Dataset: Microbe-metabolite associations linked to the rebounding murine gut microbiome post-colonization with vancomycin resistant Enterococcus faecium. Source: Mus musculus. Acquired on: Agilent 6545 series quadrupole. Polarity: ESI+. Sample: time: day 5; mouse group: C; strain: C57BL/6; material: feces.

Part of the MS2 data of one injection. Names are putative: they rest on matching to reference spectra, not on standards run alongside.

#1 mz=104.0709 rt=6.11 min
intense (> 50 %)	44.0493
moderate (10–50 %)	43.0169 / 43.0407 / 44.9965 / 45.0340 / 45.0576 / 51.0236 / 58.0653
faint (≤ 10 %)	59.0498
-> Ion C4H10NO2+, likely [M+H]+ of C4H9NO2; structure open. Class: Carboxylic acids and derivatives.
Candidates for C4H9NO2 [M+H]+, with the chance of each: 0.30 3-Aminobutanoic acid, CC(N)CC(=O)O | 0.03 gamma-Aminobutyric acid, NCCCC(=O)O | 0.67 not listed
Peak formulas, by exact mass: 59.0498 C3H7O+ | 58.0653 C3H8N+ | 51.0236 C4H3+ | 45.0340 C2H5O+ | 44.9965 CHO2+ | 44.0493 C2H6N+ | 43.0169 C2H3O+

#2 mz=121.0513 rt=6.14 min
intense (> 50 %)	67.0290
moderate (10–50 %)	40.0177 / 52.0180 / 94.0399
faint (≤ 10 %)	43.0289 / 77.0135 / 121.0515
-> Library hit: Purine; C5H4N4; [M+H]+; c1ncc2nc[nH]c2n1. Compound class: Imidazopyrimidines.
Peak formulas, by exact mass: 121.0515 C5H5N4+ precursor | 94.0399 C4H4N3+ | 67.0290 C3H3N2+ | 52.0180 C3H2N+ | 40.0177 C2H2N+

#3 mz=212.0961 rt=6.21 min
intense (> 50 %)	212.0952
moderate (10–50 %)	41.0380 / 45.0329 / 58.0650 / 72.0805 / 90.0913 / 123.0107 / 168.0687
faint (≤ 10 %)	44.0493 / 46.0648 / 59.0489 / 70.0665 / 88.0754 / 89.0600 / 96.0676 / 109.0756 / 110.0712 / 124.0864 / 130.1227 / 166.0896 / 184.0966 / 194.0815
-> The ion is C7H18NO4S+. Class: Organic sulfonic acids and derivatives.
Candidates for C7H17NO4S [M+H]+, with the chance of each: 0.30 C[N+](C)(CCO)CCCS(=O)(=O)[O-] | 0.70 not listed
Peak formulas, by exact mass: 212.0952 C7H18NO4S+ precursor | 168.0687 C5H14NO3S+ | 130.1227 C7H16NO+ | 123.0107 C3H7O3S+ | 90.0913 C4H12NO+ | 89.0600 C4H9O2+ | 88.0754 C4H10NO+ | 72.0805 C4H10N+ | 59.0489 C3H7O+ | 58.0650 C3H8N+ | 46.0648 C2H8N+ | 45.0329 C2H5O+ | 44.0493 C2H6N+ | 41.0380 C3H5+

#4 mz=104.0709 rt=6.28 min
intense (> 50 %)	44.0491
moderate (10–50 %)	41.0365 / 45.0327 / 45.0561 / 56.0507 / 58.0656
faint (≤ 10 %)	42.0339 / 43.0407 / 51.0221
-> The ion is C4H10NO2+.
Peak formulas, by exact mass: 58.0656 C3H8N+ | 51.0221 C4H3+ | 45.0327 C2H5O+ | 44.0491 C2H6N+ | 42.0339 C2H4N+

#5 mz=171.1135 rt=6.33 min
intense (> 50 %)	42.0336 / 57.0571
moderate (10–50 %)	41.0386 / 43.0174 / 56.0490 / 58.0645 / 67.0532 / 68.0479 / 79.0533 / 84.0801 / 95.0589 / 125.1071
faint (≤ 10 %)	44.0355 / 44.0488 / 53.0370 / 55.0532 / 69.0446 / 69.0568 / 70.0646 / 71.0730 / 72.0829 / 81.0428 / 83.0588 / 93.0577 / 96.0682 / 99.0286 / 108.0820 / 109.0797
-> Ion C8H15N2O2+, likely [M+H]+ of C8H14N2O2; structure open.
Peak formulas, by exact mass: 125.1071 C7H13N2+ | 84.0801 C5H10N+ | 79.0533 C6H7+ | 70.0646 C4H8N+ | 69.0446 C3H5N2+ | 67.0532 C5H7+ | 58.0645 C3H8N+ | 56.0490 C3H6N+ | 55.0532 C4H7+ | 44.0488 C2H6N+ | 43.0174 C2H3O+ | 42.0336 C2H4N+ | 41.0386 C3H5+

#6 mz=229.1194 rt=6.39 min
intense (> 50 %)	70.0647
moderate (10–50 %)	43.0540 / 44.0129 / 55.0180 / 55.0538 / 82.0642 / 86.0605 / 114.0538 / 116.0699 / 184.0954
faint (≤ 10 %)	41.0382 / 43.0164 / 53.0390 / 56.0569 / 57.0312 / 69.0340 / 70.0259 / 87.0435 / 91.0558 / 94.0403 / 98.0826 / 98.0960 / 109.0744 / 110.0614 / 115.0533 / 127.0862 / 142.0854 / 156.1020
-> Ion C10H17N2O4+, likely [M+H]+ of C10H16N2O4; structure open. Class: Carboxylic acids and derivatives.
Candidates for C10H16N2O4 [M+H]+, with the chance of each: 0.13 NC(=O)CCCC(=O)N1CCCC1C(=O)O (in silico) | 0.04 CC(CC(N)=O)C(=O)N1CCCC1C(=O)O | 0.83 not listed
Peak formulas, by exact mass: 116.0699 C5H10NO2+ | 115.0533 C9H7+ | 114.0538 C5H8NO2+ | 86.0605 C4H8NO+ | 82.0642 C5H8N+ | 70.0647 C4H8N+ | 69.0340 C4H5O+ | 55.0538 C4H7+ | 55.0180 C3H3O+ | 44.0129 CH2NO+ | 43.0540 C3H7+ | 41.0382 C3H5+

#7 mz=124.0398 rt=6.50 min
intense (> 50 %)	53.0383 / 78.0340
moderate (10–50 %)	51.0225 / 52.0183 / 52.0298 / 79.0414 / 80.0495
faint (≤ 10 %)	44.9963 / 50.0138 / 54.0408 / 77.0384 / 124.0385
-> [M+H]+ of nicotinic acid (C6H5NO2); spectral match. O=C(O)c1cccnc1 Isomers are not excluded. (Organoheterocyclic compounds > Pyridines and derivatives).
Peak formulas, by exact mass: 124.0385 C6H6NO2+ precursor | 80.0495 C5H6N+ | 79.0414 C5H5N+• | 78.0340 C5H4N+ | 53.0383 C4H5+ | 52.0183 C3H2N+ | 51.0225 C4H3+ | 44.9963 CHO2+

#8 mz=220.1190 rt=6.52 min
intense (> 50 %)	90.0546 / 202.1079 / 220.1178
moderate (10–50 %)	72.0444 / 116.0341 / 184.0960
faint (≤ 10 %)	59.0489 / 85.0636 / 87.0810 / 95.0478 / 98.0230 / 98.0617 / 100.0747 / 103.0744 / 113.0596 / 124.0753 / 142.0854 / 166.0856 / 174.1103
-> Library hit: pantothenic acid; C9H17NO5; [M+H]+; CC(C)(CO)C(O)C(=O)NCCC(=O)O. No standard was run, so an isomer is possible. Belongs to Organic oxygen compounds / Organooxygen compounds.
Peak formulas, by exact mass: 220.1178 C9H18NO5+ precursor | 202.1079 C9H16NO4+ | 184.0960 C9H14NO3+ | 166.0856 C9H12NO2+ | 142.0854 C7H12NO2+ | 124.0753 C7H10NO+ | 116.0341 C4H6NO3+ (*C(=O)NCCC(=O)O) | 113.0596 C6H9O2+ | 103.0744 C5H11O2+ (*C(O)C(C)(C)CO) | 98.0230 C4H4NO2+ | 90.0546 C3H8NO2+ | 87.0810 C5H11O+ | 85.0636 C5H9O+ | 72.0444 C3H6NO+ | 59.0489 C3H7O+
